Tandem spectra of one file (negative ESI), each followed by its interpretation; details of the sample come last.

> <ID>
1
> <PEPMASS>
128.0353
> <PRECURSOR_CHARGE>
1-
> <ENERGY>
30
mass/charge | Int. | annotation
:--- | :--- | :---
41.9985 | 4 | CNO- (C4H6O2 lost)
85.0296 | 11 | C4H5O2- (HNCO lost)
86.0249 | 3 | C3H4NO2- (C2H2O lost)
128.0353 | 100 | precursor
Interpretation: Ion formula C5H6NO3-; adduct and structure open. Retention 13 s.

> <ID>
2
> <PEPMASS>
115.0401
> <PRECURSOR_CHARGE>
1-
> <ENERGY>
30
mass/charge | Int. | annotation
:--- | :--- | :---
41.9986 | 8 | 
59.0138 | 24 | C2H3O2- (C3H4O lost)
71.0139 | 11 | C3H3O2- (C2H4O lost)
71.0501 | 32 | C4H7O- (CO2 lost)
115.0401 | 100 | precursor
Interpretation: Likely formula C5H8O3 ([M-H]-, ion C5H7O3-). Retention 13 s.
Ranked candidates for C5H8O3 [M-H]-: 5-oxopentanoate, O=CCCCC(=O)O (0.27); 4-hydroxypent-2-enoic acid, CC(O)C=CC(=O)O (0.03); something else (0.70)

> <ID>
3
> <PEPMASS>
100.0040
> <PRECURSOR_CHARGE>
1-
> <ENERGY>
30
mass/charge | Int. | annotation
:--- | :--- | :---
41.9986 | 7 | CNO- (C2H2O2 lost)
57.0347 | 7 | 
59.0138 | 7 | 
72.9931 | 100 | C2HO3- (HCN lost)
73.0296 | 11 | 
100.0042 | 44 | precursor
Interpretation: Likely formula C3H3NO3 ([M-H]-, ion C3H2NO3-). Retention 10 s.
Ranked candidates for C3H3NO3 [M-H]-: 2-cyano-2-hydroxyacetic acid, N#CC(O)C(=O)O (in silico) (0.15); [C-]#[N+]C(O)C(=O)O (in silico) (0.05); something else (0.80)

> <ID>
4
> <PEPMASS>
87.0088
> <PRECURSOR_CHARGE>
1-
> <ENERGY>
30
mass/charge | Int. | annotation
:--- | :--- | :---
41.0032 | 2 | C2HO- (CH2O2 lost)
43.0189 | 4 | C2H3O- (CO2 lost)
59.0139 | 1 | C2H3O2- (CO lost)
87.0087 | 100 | precursor
Interpretation: Ion formula C3H3O3-; adduct and structure open. Retention 14 s.

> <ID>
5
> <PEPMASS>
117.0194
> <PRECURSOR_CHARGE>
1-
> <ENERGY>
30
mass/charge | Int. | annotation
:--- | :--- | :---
59.0138 | 15 | C2H3O2- (C2H2O2 lost)
71.0138 | 5 | C3H3O2- (CH2O2 lost)
71.0501 | 7 | 
73.0295 | 100 | C3H5O2- (CO2 lost)
99.0089 | 11 | C4H3O3- (H2O lost)
117.0193 | 68 | precursor
Interpretation: Ion formula C4H5O4-; adduct and structure open. Retention 12 s.

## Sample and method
Source: Lacticaseibacillus casei
Acquired on: Thermo Orbitrap Exploris 120
This injection: treatment: hydrogen peroxide oxidative stress; dose: 1.5 mM; material: bacterial cells; medium: MRS; genotype: wild type; time: 2 hours; method: negative ion mode, reversed phase
Dataset: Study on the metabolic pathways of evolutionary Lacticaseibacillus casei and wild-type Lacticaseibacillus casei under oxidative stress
